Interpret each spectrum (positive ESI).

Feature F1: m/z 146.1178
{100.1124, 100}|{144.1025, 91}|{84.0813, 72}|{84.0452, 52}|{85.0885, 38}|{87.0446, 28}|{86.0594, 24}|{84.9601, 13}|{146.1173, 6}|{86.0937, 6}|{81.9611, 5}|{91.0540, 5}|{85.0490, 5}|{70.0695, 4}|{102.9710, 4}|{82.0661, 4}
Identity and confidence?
Ion formula C7H16NO2+; adduct and structure open. Class: Carboxylic acids and derivatives. Estimated probability 1.00. RT = 18 s

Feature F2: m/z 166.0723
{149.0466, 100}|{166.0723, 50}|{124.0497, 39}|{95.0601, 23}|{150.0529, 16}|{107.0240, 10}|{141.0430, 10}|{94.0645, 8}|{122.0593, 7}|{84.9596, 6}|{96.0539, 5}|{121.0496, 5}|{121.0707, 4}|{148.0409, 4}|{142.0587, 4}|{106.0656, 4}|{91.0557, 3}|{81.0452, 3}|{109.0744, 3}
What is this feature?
Ion C6H8N5O+, likely [M+H]+ of C6H7N5O; structure open. Estimated probability 0.96. RT = 20 s.
Structure candidates for C6H7N5O [M+H]+, most likely first: 7-MeG, Cn1cnc2nc(N)nc(O)c21: 37%; 9-Methylguanine, Cn1cnc2c(O)nc(N)nc21: 5%; none of these: 58%

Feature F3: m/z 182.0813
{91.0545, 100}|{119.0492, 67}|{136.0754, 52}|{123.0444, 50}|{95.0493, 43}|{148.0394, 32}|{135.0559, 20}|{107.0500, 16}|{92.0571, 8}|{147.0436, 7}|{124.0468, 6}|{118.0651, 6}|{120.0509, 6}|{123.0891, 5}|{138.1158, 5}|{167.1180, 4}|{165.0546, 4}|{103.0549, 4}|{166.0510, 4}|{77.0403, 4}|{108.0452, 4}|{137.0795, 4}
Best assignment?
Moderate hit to Tyrosine, NC(Cc1ccc(O)cc1)C(=O)O; C9H11NO3 as [M+H]+. The formula is firmer than the structure. Class: Carboxylic acids and derivatives. RT = 24 s

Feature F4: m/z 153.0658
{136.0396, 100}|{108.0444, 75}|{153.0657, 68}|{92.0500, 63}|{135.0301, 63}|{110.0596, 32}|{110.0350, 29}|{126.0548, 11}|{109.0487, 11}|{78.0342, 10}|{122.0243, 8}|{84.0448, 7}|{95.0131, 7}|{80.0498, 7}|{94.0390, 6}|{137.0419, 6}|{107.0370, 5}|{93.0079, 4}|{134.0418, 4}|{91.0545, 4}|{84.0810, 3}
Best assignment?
Best structure, with high confidence: N1-Methyl-2-pyridone-5-carboxamide, Cn1cc(C(N)=O)ccc1=O (C7H8N2O2, [M+H]+). Class: Pyridines and derivatives. Estimated probability 0.93. RT = 26 s.
Structure candidates for C7H8N2O2 [M+H]+, most likely first: N1-Methyl-2-pyridone-5-carboxamide, Cn1cc(C(N)=O)ccc1=O: 93%; none of these: 7%

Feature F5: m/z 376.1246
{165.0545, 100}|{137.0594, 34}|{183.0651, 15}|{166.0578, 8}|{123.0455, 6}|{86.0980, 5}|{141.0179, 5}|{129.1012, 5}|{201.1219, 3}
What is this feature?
Ion C15H22NO10+, likely [M+NH4]+ of C15H18O10; structure open. Class: Organooxygen compounds. Estimated probability 0.98. RT = 52 s.
Structure candidates for C15H18O10 [M+NH4]+, most likely first: O=C(CCc1cc(O)cc(O)c1)OC1OC(C(=O)O)C(O)C(O)C1O (in silico): 10%; none of these: 90%

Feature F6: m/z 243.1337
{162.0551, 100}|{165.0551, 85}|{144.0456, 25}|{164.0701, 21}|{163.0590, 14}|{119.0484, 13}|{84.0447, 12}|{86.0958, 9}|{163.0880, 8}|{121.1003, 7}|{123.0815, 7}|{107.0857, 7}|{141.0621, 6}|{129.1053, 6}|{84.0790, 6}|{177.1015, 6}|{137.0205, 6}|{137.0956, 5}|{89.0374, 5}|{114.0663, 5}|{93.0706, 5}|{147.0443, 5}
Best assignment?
Ion formula C11H19N2O4+; adduct and structure open. Estimated probability 0.98. RT = 58 s

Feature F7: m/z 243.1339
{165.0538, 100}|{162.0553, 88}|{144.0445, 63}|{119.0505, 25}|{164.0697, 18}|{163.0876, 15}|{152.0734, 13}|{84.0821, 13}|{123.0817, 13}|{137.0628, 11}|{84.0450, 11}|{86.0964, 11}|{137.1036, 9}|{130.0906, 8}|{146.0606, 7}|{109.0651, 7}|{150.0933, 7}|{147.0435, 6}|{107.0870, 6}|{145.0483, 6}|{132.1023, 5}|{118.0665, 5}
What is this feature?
Ion formula C11H19N2O4+; adduct and structure open. Estimated probability 0.98. RT = 60 s

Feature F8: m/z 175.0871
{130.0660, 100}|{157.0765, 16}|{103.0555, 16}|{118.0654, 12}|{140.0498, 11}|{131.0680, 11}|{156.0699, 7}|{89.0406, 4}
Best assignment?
Ion C10H11N2O+, likely [M+H]+ of C10H10N2O; structure open. Estimated probability 0.99. RT = 73 s.
Structure candidates for C10H10N2O [M+H]+, most likely first: 2-amino-1-(1H-indol-3-yl)ethanone, NCC(=O)c1c[nH]c2ccccc12: 17%; none of these: 83%

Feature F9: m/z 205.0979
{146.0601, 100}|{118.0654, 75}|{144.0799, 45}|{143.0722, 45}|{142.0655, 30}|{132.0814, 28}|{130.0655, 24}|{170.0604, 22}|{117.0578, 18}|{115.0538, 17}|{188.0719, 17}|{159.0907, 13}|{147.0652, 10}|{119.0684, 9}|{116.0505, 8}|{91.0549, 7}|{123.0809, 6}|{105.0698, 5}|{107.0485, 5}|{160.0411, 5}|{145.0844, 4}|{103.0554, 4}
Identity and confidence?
C11H12N2O2, seen as [M+H]+. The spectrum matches Tryptophan, NC(Cc1c[nH]c2ccccc12)C(=O)O (MSI level 2). Class: Organoheterocyclic compounds > Indoles and derivatives. RT = 77 s

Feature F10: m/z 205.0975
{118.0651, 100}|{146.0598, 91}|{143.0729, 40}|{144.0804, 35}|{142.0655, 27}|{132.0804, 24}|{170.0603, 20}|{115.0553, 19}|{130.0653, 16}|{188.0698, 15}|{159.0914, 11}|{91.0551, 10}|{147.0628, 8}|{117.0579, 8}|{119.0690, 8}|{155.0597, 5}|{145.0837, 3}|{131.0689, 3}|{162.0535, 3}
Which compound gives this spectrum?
C11H12N2O2, seen as [M+H]+. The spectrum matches Tryptophan, NC(Cc1c[nH]c2ccccc12)C(=O)O (MSI level 2). Compound class: Organoheterocyclic compounds > Indoles and derivatives. RT = 78 s

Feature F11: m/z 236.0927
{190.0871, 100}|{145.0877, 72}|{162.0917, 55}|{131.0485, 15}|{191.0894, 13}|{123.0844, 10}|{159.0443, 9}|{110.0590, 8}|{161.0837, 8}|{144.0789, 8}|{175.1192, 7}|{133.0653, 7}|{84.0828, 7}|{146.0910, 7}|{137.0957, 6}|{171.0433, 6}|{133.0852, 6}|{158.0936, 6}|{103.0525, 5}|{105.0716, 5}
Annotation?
Best ion formula, uncertain: C12H14NO4+. Estimated probability 0.78. RT = 108 s

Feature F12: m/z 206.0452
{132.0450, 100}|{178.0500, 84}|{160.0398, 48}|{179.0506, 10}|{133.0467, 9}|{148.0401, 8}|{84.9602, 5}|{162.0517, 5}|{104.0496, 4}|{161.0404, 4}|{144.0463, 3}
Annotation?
Putatively xanthurenic acid (C10H7NO4, [M+H]+): O=C(O)c1cc(=O)c2cccc(O)c2[nH]1 Regioisomers cannot be ruled out by MS2. RT = 109 s

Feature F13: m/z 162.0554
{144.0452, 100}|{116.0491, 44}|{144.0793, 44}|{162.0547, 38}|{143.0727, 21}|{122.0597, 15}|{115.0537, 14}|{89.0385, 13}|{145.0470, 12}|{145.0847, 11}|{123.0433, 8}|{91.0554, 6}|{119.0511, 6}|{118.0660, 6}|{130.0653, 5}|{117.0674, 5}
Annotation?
Ion C9H8NO2+, likely [M+H]+ of C9H7NO2; structure open. Estimated probability 0.97. RT = 111 s.
Structure candidates for C9H7NO2 [M+H]+, most likely first: 2,8-Quinolinediol, O=c1ccc2cccc(O)c2[nH]1: 8%; quinoline-2,6-diol, Oc1ccc2nc(O)ccc2c1: 8%; 2,4-Quinolinediol, Oc1cc(O)c2ccccc2n1: 6%; 1,5-isoquinolinediol, O=c1[nH]ccc2c(O)cccc12: 5%; 7-hydroxy-1H-quinolin-2-one, O=c1ccc2ccc(O)cc2[nH]1: 4%; none of these: 69%

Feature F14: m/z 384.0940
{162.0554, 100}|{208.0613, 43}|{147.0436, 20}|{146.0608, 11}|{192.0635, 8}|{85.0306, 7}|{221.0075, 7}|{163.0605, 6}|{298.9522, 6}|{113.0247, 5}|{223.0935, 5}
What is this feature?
Ion C16H18NO10+, likely [M+H]+ of C16H17NO10; structure open. Class: Organooxygen compounds. Estimated probability 0.93. RT = 117 s

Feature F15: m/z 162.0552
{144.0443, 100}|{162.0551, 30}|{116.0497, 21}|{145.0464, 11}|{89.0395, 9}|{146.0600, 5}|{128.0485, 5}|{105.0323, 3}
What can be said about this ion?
Ion C9H8NO2+, likely [M+H]+ of C9H7NO2; structure open. Estimated probability 0.99. RT = 121 s.
Structure candidates for C9H7NO2 [M+H]+, most likely first: 2,4-Quinolinediol, Oc1cc(O)c2ccccc2n1: 14%; 2,8-Quinolinediol, O=c1ccc2cccc(O)c2[nH]1: 6%; quinoline-2,6-diol, Oc1ccc2nc(O)ccc2c1: 4%; 7-hydroxy-1H-quinolin-2-one, O=c1ccc2ccc(O)cc2[nH]1: 4%; none of these: 72%

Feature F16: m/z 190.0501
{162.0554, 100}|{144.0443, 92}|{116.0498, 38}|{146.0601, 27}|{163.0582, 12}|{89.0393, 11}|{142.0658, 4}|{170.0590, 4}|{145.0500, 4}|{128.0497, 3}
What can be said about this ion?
Formula C10H7NO3, ion [M+H]+. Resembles Kynurenic acid (O=C(O)c1cc(O)c2ccccc2n1) but not peak for peak; possibly an isomer. Alternative with the same formula: 1-oxo-1,2-dihydroisoquinoline-3-carboxylic acid (O=C(O)c1cc2ccccc2c(=O)[nH]1). (Quinolines and derivatives). RT = 131 s

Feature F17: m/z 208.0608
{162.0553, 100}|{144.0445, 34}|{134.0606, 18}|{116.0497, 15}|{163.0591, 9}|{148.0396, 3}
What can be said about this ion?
Ion formula C10H10NO4+; adduct and structure open. Class: Indoles and derivatives. Estimated probability 1.00. RT = 138 s

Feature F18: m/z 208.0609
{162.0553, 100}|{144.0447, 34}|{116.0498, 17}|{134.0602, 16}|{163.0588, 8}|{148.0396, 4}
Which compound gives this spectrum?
Ion formula C10H10NO4+; adduct and structure open. Class: Indoles and derivatives. Estimated probability 1.00. RT = 143 s

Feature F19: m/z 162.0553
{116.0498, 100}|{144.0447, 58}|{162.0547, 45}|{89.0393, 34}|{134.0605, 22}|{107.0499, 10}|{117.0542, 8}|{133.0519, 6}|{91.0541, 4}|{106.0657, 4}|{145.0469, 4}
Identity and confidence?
Ion formula C9H8NO2+; adduct and structure open. Class: Quinolines and derivatives. Estimated probability 1.00. RT = 144 s

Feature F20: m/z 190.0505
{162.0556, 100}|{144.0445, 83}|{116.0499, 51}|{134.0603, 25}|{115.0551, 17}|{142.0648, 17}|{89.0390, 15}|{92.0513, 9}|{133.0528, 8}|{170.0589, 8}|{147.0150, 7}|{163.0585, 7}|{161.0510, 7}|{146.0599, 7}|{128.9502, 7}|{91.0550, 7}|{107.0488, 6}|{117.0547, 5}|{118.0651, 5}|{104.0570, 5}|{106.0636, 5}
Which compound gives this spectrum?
Ion formula C10H8NO3+; adduct and structure open. Estimated probability 1.00. RT = 144 s

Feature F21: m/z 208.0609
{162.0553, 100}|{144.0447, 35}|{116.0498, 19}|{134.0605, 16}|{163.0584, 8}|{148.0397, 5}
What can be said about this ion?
Ion formula C10H10NO4+; adduct and structure open. Class: Indoles and derivatives. Estimated probability 1.00. RT = 145 s

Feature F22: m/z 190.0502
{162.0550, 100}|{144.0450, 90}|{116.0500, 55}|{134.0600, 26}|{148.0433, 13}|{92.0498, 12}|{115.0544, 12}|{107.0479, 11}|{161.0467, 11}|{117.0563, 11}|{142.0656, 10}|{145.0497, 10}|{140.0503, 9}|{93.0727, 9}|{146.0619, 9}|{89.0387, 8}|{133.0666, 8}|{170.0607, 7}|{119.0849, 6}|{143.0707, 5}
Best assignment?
Ion formula C10H8NO3+; adduct and structure open. Estimated probability 1.00. RT = 145 s

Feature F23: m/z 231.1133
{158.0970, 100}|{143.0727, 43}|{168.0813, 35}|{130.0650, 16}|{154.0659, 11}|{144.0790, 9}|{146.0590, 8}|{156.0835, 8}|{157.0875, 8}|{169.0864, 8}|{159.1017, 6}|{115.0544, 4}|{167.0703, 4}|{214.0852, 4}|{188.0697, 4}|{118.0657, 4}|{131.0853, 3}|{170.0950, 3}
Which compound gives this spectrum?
Level 2: Tetrahydroharman-3-carboxylic acid | C13H14N2O2 | [M+H]+ | CC1NC(C(=O)O)Cc2c1[nH]c1ccccc21. Belongs to Harmala alkaloids. RT = 152 s

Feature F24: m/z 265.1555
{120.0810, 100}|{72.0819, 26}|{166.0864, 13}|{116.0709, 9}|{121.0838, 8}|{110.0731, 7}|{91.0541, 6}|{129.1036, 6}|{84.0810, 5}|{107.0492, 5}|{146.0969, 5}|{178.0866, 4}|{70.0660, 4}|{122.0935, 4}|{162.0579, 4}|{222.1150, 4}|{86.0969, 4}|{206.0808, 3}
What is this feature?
Ion C14H21N2O3+, likely [M+H]+ of C14H20N2O3; structure open. Class: Carboxylic acids and derivatives. Estimated probability 0.97. RT = 159 s.
Structure candidates for C14H20N2O3 [M+H]+, most likely first: Valylphenylalanine, CC(C)C(N)C(=O)NC(Cc1ccccc1)C(=O)O: 30%; none of these: 70%

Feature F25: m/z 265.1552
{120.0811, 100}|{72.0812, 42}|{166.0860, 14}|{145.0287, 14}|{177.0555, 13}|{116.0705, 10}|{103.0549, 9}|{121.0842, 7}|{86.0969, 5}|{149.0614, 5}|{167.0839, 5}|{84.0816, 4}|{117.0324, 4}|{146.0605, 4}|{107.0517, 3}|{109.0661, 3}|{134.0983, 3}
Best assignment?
Ion C14H21N2O3+, likely [M+H]+ of C14H20N2O3; structure open. Class: Carboxylic acids and derivatives. Estimated probability 0.95. RT = 160 s

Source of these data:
Sample origin: Mus musculus
Acquired on: maXis
Preparation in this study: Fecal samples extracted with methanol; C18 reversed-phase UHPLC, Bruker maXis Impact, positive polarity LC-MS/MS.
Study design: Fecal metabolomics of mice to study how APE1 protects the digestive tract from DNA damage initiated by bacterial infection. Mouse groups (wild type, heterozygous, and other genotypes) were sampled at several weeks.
Extract: methanol
Method: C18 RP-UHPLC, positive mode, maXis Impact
Material: feces
Data set: SEED Mouse Fecal
Keywords: mouse, fecal, SEED
Repository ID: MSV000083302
